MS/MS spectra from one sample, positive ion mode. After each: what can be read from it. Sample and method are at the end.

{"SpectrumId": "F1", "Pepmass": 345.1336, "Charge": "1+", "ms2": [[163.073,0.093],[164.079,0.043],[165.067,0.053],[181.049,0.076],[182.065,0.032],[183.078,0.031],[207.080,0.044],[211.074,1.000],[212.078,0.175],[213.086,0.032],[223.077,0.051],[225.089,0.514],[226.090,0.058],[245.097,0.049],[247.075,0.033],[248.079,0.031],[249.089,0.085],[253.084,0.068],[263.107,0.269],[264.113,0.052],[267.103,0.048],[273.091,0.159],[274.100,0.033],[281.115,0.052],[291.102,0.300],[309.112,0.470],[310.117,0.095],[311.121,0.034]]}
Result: Likely formula C19H20O6 ([M+H]+, ion C19H21O6+). (p = 0.96). It comes off at 2.6 min.
Structure candidates for C19H20O6 [M+H]+, most likely first: carpinontriol B, O=C1CCc2ccc(O)c(c2)-c2cc(ccc2O)CC(O)C(O)C1O: 0.13; Carpinontriol A, O=C1CC(O)C(O)Cc2ccc(O)c(c2)-c2cc(ccc2O)CC1O: 0.11; O=C1CC(O)Cc2ccc(O)c(c2)-c2cc(ccc2O)CC(O)C1O: 0.04; not listed: 0.72
Peak formulas, by exact mass: m/z 181.049 C9H9O4+; m/z 207.080 C15H11O+; m/z 211.074 C14H11O2+; m/z 223.077 C15H11O2+; m/z 225.089 C15H13O2+; m/z 245.097 C18H13O+; m/z 249.089 C17H13O2+; m/z 253.084 C16H13O3+; m/z 263.107 C18H15O2+; m/z 267.103 C17H15O3+; m/z 273.091 C19H13O2+; m/z 281.115 C18H17O3+; m/z 291.102 C19H15O3+; m/z 309.112 C19H17O4+

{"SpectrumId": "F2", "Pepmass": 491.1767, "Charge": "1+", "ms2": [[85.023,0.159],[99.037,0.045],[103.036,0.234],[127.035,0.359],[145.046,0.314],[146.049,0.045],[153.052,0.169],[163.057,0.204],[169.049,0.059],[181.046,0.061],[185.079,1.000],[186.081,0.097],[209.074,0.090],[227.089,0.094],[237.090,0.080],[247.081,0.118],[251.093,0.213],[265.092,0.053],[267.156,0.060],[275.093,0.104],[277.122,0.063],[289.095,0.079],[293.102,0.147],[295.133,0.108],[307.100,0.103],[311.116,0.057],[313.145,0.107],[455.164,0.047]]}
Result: Likely formula C21H30O13 ([M+H]+, ion C21H31O13+). (p = 0.95). It comes off at 2.6 min.
Structure candidates for C21H30O13 [M+H]+, most likely first: COc1cc(OC2OC(COC(=O)CC(C)(O)CC(=O)O)C(O)C(O)C2O)cc(OC)c1OC (in silico): 0.15; not listed: 0.85
Peak formulas, by exact mass: m/z 169.049 C8H9O4+; m/z 185.079 C9H13O4+; m/z 227.089 C11H15O5+; m/z 237.090 C16H13O2+; m/z 247.081 C10H15O7+; m/z 265.092 C10H17O8+; m/z 267.156 C15H23O4+; m/z 275.093 C8H19O10+; m/z 277.122 C19H17O2+; m/z 293.102 C15H17O6+; m/z 295.133 C19H19O3+; m/z 307.100 C12H19O9+

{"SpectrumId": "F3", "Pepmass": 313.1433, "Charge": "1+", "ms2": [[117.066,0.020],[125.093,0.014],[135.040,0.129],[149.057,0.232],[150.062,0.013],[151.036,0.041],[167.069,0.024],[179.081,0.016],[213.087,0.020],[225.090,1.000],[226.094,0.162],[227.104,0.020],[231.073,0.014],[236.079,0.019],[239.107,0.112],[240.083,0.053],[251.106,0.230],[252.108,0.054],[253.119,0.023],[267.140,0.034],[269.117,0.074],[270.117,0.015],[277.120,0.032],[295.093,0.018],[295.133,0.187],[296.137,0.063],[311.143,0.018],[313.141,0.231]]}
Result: The ion is C19H21O4+. (p = 0.99). It comes off at 2.6 min.
Structure candidates for C19H20O4 [M+H]+, most likely first: O=C1CCc2ccc(cc2)Oc2cc(ccc2O)CCC(O)C1: 0.11; not listed: 0.89
Peak formulas, by exact mass: m/z 225.090 C15H13O2+; m/z 239.107 C16H15O2+; m/z 251.106 C17H15O2+; m/z 269.117 C17H17O3+; m/z 295.133 C19H19O3+; m/z 313.141 C19H21O4+ precursor

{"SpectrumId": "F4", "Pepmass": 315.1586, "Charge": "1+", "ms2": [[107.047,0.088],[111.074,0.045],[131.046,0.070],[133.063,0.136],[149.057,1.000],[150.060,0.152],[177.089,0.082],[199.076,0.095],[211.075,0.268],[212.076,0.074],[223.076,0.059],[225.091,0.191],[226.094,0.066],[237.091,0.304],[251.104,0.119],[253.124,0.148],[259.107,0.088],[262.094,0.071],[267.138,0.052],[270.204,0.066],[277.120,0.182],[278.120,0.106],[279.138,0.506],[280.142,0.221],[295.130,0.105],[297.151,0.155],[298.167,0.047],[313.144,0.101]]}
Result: The ion is C19H23O4+. (p = 1.00). It comes off at 2.7 min.
Peak formulas, by exact mass: m/z 107.047 C7H7O+; m/z 133.063 C9H9O+; m/z 149.057 C9H9O2+; m/z 177.089 C11H13O2+; m/z 199.076 C13H11O2+; m/z 211.075 C14H11O2+; m/z 225.091 C15H13O2+; m/z 237.091 C16H13O2+; m/z 251.104 C17H15O2+; m/z 267.138 C18H19O2+; m/z 279.138 C19H19O2+

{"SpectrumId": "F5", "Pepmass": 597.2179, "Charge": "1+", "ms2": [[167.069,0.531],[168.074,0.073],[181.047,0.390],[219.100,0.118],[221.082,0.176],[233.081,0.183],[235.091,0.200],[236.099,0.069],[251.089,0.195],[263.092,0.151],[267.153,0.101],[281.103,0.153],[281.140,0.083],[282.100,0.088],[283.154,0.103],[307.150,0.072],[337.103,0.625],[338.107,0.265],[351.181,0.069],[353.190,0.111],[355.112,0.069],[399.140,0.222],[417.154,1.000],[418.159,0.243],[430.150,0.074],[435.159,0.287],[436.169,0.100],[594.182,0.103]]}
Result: Likely formula C28H36O14 ([M+H]+, ion C28H37O14+). Class: Lignan glycosides. (p = 0.91). It comes off at 2.7 min.
Peak formulas, by exact mass: m/z 167.069 C9H11O3+; m/z 219.100 C13H15O3+; m/z 233.081 C13H13O4+; m/z 251.089 C13H15O5+; m/z 263.092 C14H15O5+; m/z 281.103 C14H17O6+; m/z 283.154 C15H23O5+; m/z 307.150 C17H23O5+; m/z 351.181 C19H27O6+; m/z 353.190 C26H25O+; m/z 399.140 C22H23O7+; m/z 417.154 C22H25O8+; m/z 435.159 C22H27O9+

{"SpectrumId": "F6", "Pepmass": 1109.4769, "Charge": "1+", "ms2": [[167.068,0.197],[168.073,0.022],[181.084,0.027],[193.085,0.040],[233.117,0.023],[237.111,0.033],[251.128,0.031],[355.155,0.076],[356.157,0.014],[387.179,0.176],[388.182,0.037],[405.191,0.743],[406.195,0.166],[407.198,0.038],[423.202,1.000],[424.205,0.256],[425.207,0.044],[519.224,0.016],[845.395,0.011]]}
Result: The ion is C54H77O24+. (p = 1.00). It comes off at 2.7 min.
Structure candidates for C27H38O12 [2M+H]+, most likely first: Ssioriside, COc1cc(CC(CO)C(COC2OCC(O)C(O)C2O)Cc2cc(OC)c(O)c(OC)c2)cc(OC)c1O: 0.30; not listed: 0.70
Peak formulas, by exact mass: m/z 167.068 C9H11O3+; m/z 193.085 C11H13O3+; m/z 387.179 C22H27O6+; m/z 423.202 C22H31O8+

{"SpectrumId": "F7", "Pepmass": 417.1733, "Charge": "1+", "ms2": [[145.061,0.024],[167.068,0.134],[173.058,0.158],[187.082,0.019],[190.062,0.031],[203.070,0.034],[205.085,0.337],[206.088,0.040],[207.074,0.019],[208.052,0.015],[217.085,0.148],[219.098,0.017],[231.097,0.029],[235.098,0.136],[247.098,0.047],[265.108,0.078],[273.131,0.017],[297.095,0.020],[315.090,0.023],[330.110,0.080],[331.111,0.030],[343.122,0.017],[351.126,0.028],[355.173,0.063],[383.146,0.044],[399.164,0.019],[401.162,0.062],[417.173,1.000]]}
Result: The ion is best explained as C21H23F2N4O3+. It comes off at 2.7 min.
Peak formulas, by exact mass: m/z 145.061 C5H9N2O3+; m/z 173.058 C11H9O2+; m/z 187.082 C6H11N4O3+; m/z 205.085 C12H13O3+; m/z 207.074 C10H11N2O3+; m/z 219.098 C14H13F2+; m/z 231.097 C15H13F2+; m/z 331.111 C19H17F2O3+; m/z 383.146 C20H20FN4O3+; m/z 399.164 C21H21F2N4O2+; m/z 417.173 C21H23F2N4O3+ precursor

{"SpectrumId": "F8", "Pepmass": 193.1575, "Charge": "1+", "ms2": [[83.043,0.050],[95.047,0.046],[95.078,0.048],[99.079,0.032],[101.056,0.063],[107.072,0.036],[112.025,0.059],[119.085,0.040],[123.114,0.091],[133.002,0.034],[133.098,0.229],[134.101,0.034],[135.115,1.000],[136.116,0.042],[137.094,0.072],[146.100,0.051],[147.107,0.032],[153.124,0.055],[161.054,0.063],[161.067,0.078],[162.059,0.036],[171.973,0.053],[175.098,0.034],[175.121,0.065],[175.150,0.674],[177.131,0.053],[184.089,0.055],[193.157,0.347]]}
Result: The ion is C13H21O+. (p = 0.98). It comes off at 3.3 min.
Structure candidates for C13H20O [M+H]+, most likely first: Ionone, CC(=O)C=CC1C(C)=CCCC1(C)C: 0.44; 1-(3-methyl-6-prop-1-en-2-ylcyclohex-2-en-1-yl)propan-2-one, C=C(C)C1CCC(C)=CC1CC(C)=O: 0.05; not listed: 0.51
Peak formulas, by exact mass: m/z 119.085 C9H11+; m/z 135.115 C10H15+; m/z 137.094 C9H13O+; m/z 193.157 C13H21O+ precursor

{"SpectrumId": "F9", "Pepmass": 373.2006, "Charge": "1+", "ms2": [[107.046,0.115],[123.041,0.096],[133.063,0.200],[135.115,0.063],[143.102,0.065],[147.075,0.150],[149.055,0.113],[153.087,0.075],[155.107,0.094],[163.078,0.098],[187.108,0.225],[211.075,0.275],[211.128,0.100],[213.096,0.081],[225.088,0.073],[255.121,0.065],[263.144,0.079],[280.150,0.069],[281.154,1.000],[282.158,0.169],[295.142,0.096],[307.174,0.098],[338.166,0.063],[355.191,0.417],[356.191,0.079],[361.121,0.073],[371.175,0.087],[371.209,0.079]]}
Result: The ion is C22H29O5+. (p = 0.95). It comes off at 3.3 min.
Peak formulas, by exact mass: m/z 133.063 C9H9O+; m/z 135.115 C10H15+; m/z 155.107 C9H15O2+; m/z 211.075 C14H11O2+; m/z 225.088 C15H13O2+; m/z 255.121 C13H19O5+; m/z 263.144 C19H19O+; m/z 281.154 C19H21O2+; m/z 355.191 C22H27O4+

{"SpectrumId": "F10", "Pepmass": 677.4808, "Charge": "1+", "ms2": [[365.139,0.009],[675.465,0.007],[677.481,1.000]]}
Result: Likely formula C34H70O11 ([M+Na]+, ion C34H70NaO11+). This ion alone may not settle the call. (p = 0.90). It comes off at 4.9 min.

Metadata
Organism: Homo sapiens
Instrument: maXis
Clinical group: healthy
Material: skin
Project: DrugMetabolism
Keywords: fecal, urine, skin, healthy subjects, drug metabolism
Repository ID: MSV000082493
